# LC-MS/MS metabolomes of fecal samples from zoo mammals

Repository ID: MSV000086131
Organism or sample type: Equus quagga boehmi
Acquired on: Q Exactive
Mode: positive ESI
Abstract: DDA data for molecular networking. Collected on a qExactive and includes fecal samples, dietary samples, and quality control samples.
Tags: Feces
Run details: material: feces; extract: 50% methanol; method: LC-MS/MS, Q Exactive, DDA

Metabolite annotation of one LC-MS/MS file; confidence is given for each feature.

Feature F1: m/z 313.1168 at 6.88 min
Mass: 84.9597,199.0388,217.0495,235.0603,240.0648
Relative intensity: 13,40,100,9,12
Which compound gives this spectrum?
C17H17N2O4+ fits the precursor and fragments; [M+H]+ of C17H16N2O4. Structure not assigned.
Fragment ions: m/z 199.0388 C12H7O3+ (loss of C5H10N2O); m/z 217.0495 C12H9O4+ (loss of C5H8N2); m/z 240.0648 C14H10NO3+ (loss of C3H7NO)

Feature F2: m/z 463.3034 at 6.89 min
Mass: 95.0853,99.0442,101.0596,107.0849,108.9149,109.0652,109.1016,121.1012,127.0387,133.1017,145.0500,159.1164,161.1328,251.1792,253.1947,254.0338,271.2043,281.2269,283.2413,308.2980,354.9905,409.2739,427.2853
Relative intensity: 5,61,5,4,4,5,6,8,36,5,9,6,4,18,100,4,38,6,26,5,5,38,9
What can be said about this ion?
Composition C27H43O6+; not identified further. Class: Steroids and steroid derivatives. Confidence 0.98.
Fragment ions: m/z 95.0853 C7H11+; m/z 99.0442 C5H7O2+; m/z 101.0596 C5H9O2+; m/z 107.0849 C8H11+; m/z 109.0652 C7H9O+; m/z 109.1016 C8H13+; m/z 121.1012 C9H13+; m/z 127.0387 C6H7O3+; m/z 133.1017 C10H13+; m/z 145.0500 C6H9O4+; m/z 159.1164 C12H15+; m/z 161.1328 C12H17+; m/z 251.1792 C19H23+; m/z 253.1947 C19H25+; m/z 281.2269 C21H29+ (loss of C6H14O6); m/z 283.2413 C21H31+ (loss of C6H12O6); m/z 409.2739 C27H37O3+ (loss of 3 H2O); m/z 427.2853 C27H39O4+ (loss of 2 H2O)

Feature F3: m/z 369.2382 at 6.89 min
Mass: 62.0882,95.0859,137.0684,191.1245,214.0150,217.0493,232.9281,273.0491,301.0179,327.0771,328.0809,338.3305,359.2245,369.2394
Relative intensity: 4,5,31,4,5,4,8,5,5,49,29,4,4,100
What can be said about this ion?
Unknown.

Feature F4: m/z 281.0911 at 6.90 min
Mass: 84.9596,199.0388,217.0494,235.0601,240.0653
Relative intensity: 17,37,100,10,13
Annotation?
No confident match or formula.

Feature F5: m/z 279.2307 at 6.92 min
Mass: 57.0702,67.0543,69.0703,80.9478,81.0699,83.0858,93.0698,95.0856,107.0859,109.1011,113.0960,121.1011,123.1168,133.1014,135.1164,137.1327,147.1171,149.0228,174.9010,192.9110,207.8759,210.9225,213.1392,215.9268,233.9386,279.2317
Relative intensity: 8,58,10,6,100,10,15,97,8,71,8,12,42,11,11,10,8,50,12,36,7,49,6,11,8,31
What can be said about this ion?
Composition C18H31O2+; not identified further. Class: Fatty Acyls. Confidence 1.00.
Fragment ions: m/z 57.0702 C4H9+; m/z 67.0543 C5H7+; m/z 69.0703 C5H9+; m/z 81.0699 C6H9+ (loss of C12H22O2); m/z 83.0858 C6H11+ (loss of C12H20O2); m/z 93.0698 C7H9+ (loss of C11H22O2); m/z 95.0856 C7H11+ (loss of C11H20O2); m/z 107.0859 C8H11+ (loss of C10H20O2); m/z 109.1011 C8H13+ (loss of C10H18O2); m/z 113.0960 C7H13O+ (loss of C11H18O); m/z 121.1011 C9H13+ (loss of C9H18O2); m/z 123.1168 C9H15+ (loss of C9H16O2); m/z 133.1014 C10H13+ (loss of C8H18O2); m/z 135.1164 C10H15+ (loss of C8H16O2); m/z 137.1327 C10H17+ (loss of C8H14O2); m/z 147.1171 C11H15+ (loss of C7H16O2); m/z 279.2317 precursor

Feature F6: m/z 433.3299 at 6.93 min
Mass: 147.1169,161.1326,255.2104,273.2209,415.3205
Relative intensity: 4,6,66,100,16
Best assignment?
Composition C27H45O4+; not identified further. Confidence 1.00.
Fragment ions: m/z 147.1169 C11H15+; m/z 161.1326 C12H17+; m/z 255.2104 C19H27+ (loss of C8H18O4); m/z 273.2209 C19H29O+ (loss of C8H16O3); m/z 415.3205 C27H43O3+ (loss of H2O)

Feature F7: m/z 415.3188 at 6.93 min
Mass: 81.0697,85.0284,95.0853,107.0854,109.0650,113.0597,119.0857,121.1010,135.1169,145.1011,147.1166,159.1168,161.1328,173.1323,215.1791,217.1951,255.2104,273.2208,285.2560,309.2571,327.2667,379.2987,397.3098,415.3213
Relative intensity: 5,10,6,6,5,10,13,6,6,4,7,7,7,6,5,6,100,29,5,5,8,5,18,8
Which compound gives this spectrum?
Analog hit: Tigogenin | CC1CCC2(OC1)OC1CC3C4CCC5CC(O)CCC5(C)C4CCC3(C)C1C2C | [M+H-H2O]+ | delta +15.9949 | +O. Ion formula C27H43O3+. The formula is firmer than the structure. Co-elutes with F6, which gives this ion as a fragment: possibly formed in the source.
Fragment ions: m/z 81.0697 C6H9+; m/z 95.0853 C7H11+; m/z 107.0854 C8H11+; m/z 109.0650 C7H9O+; m/z 113.0597 C6H9O2+; m/z 119.0857 C9H11+; m/z 121.1010 C9H13+; m/z 135.1169 C10H15+; m/z 145.1011 C11H13+; m/z 147.1166 C11H15+; m/z 159.1168 C12H15+; m/z 161.1328 C12H17+; m/z 173.1323 C13H17+; m/z 215.1791 C16H23+; m/z 217.1951 C16H25+ (loss of C11H18O3); m/z 255.2104 C19H27+ (loss of C8H16O3); m/z 397.3098 C27H41O2+ (loss of H2O); m/z 415.3213 precursor

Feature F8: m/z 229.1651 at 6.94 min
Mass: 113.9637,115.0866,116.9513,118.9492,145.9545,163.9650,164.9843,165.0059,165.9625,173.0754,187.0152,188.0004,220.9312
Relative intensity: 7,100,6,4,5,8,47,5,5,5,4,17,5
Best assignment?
Composition C10H21N4O2+; not identified further. Confidence 0.99.
Fragment ions: m/z 115.0866 C5H11N2O+ (loss of C5H10N2O)

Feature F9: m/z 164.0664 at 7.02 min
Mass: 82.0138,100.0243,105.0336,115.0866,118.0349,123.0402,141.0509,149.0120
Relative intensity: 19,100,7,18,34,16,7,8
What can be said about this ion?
Unassigned.

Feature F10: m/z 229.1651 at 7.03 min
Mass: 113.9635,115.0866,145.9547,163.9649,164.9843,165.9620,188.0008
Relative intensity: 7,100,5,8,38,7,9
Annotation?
Composition C10H21N4O2+; not identified further. Confidence 0.99.
Fragment ions: m/z 115.0866 C5H11N2O+ (loss of C5H10N2O)

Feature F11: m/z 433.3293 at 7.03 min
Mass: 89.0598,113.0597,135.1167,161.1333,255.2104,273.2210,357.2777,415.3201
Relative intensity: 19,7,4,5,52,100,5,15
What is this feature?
Composition C27H45O4+; not identified further. Confidence 1.00.
Fragment ions: m/z 113.0597 C6H9O2+; m/z 135.1167 C10H15+; m/z 161.1333 C12H17+; m/z 255.2104 C19H27+ (loss of C8H18O4); m/z 273.2210 C19H29O+ (loss of C8H16O3); m/z 357.2777 C24H37O2+ (loss of C3H8O2); m/z 415.3201 C27H43O3+ (loss of H2O)

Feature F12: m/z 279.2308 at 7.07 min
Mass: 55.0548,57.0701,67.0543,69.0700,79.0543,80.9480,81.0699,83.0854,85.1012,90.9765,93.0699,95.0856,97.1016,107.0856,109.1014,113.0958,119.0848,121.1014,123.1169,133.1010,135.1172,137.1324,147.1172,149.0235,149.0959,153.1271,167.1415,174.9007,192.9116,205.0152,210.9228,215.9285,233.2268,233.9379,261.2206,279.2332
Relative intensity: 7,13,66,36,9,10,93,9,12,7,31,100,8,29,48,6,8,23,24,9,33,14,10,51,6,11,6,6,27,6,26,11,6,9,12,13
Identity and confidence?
Composition C18H31O2+; not identified further. Class: Fatty Acyls. Confidence 1.00.
Fragment ions: m/z 55.0548 C4H7+; m/z 57.0701 C4H9+; m/z 67.0543 C5H7+; m/z 69.0700 C5H9+; m/z 79.0543 C6H7+; m/z 81.0699 C6H9+ (loss of C12H22O2); m/z 83.0854 C6H11+ (loss of C12H20O2); m/z 85.1012 C6H13+ (loss of C12H18O2); m/z 93.0699 C7H9+ (loss of C11H22O2); m/z 95.0856 C7H11+ (loss of C11H20O2); m/z 97.1016 C7H13+ (loss of C11H18O2); m/z 107.0856 C8H11+ (loss of C10H20O2); m/z 109.1014 C8H13+ (loss of C10H18O2); m/z 113.0958 C7H13O+ (loss of C11H18O); m/z 119.0848 C9H11+ (loss of C9H20O2); m/z 121.1014 C9H13+ (loss of C9H18O2); m/z 123.1169 C9H15+ (loss of C9H16O2); m/z 133.1010 C10H13+ (loss of C8H18O2); m/z 135.1172 C10H15+ (loss of C8H16O2); m/z 137.1324 C10H17+ (loss of C8H14O2); m/z 147.1172 C11H15+ (loss of C7H16O2); m/z 149.0959 C10H13O+ (loss of C8H18O); m/z 153.1271 C10H17O+ (loss of C8H14O); m/z 233.2268 C17H29+ (loss of CH2O2); m/z 261.2206 C18H29O+ (loss of H2O); m/z 279.2332 precursor

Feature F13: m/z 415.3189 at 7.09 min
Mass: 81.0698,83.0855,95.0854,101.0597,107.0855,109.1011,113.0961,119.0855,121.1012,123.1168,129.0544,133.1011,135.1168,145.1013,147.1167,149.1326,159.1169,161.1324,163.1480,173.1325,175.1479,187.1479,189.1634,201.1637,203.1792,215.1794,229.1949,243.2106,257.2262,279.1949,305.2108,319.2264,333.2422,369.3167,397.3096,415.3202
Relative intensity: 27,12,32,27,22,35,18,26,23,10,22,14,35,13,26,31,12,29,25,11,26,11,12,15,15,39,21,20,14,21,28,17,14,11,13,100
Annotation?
Composition C27H43O3+; not identified further. Class: Steroids and steroid derivatives. Confidence 1.00.
Fragment ions: m/z 81.0698 C6H9+; m/z 83.0855 C6H11+; m/z 95.0854 C7H11+; m/z 101.0597 C5H9O2+; m/z 107.0855 C8H11+; m/z 109.1011 C8H13+; m/z 113.0961 C7H13O+; m/z 119.0855 C9H11+; m/z 121.1012 C9H13+; m/z 123.1168 C9H15+; m/z 129.0544 C6H9O3+; m/z 133.1011 C10H13+; m/z 135.1168 C10H15+; m/z 145.1013 C11H13+; m/z 147.1167 C11H15+; m/z 149.1326 C11H17+; m/z 159.1169 C12H15+; m/z 161.1324 C12H17+; m/z 163.1480 C12H19+; m/z 173.1325 C13H17+; m/z 175.1479 C13H19+; m/z 187.1479 C14H19+; m/z 189.1634 C14H21+; m/z 201.1637 C15H21+; m/z 203.1792 C15H23+; m/z 215.1794 C16H23+; m/z 229.1949 C17H25+ (loss of C10H18O3); m/z 243.2106 C18H27+ (loss of C9H16O3); m/z 257.2262 C19H29+ (loss of C8H14O3); m/z 279.1949 C17H27O3+ (loss of C10H16); m/z 305.2108 C19H29O3+ (loss of C8H14); m/z 319.2264 C20H31O3+ (loss of C7H12); m/z 333.2422 C21H33O3+ (loss of C6H10); m/z 397.3096 C27H41O2+ (loss of H2O); m/z 415.3202 precursor

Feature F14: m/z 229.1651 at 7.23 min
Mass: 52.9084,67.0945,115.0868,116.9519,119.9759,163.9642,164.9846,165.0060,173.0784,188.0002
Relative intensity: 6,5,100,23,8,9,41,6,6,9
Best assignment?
Composition C10H21N4O2+; not identified further. Confidence 0.99.
Fragment ions: m/z 115.0868 C5H11N2O+ (loss of C5H10N2O)

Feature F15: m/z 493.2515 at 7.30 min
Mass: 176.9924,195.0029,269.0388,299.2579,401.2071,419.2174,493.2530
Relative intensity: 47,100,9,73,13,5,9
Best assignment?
[M+Na]+ of LPG 15:0, C21H43O9P. Confidence 0.94.
Fragment ions: m/z 176.9924 C3H7NaO5P+; m/z 195.0029 C3H9NaO6P+; m/z 269.0388 C6H15NaO8P+; m/z 299.2579 C18H35O3+ (loss of C3H8NaO6P); m/z 419.2174 C18H37NaO7P+ (loss of C3H6O2); m/z 493.2530 precursor

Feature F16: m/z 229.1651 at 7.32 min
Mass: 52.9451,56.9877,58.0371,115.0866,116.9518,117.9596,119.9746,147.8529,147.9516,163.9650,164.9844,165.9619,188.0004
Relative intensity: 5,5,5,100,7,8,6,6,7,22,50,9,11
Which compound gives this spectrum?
Composition C10H21N4O2+; not identified further. Confidence 0.99.
Fragment ions: m/z 115.0866 C5H11N2O+ (loss of C5H10N2O)

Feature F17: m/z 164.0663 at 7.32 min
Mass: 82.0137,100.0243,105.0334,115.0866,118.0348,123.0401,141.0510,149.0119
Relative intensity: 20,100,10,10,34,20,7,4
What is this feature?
No confident match or formula.

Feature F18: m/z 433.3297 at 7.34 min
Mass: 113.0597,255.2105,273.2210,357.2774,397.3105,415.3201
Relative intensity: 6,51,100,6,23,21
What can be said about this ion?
Composition C27H45O4+; not identified further. Confidence 1.00.
Fragment ions: m/z 113.0597 C6H9O2+; m/z 255.2105 C19H27+ (loss of C8H18O4); m/z 273.2210 C19H29O+ (loss of C8H16O3); m/z 357.2774 C24H37O2+ (loss of C3H8O2); m/z 397.3105 C27H41O2+ (loss of 2 H2O); m/z 415.3201 C27H43O3+ (loss of H2O)
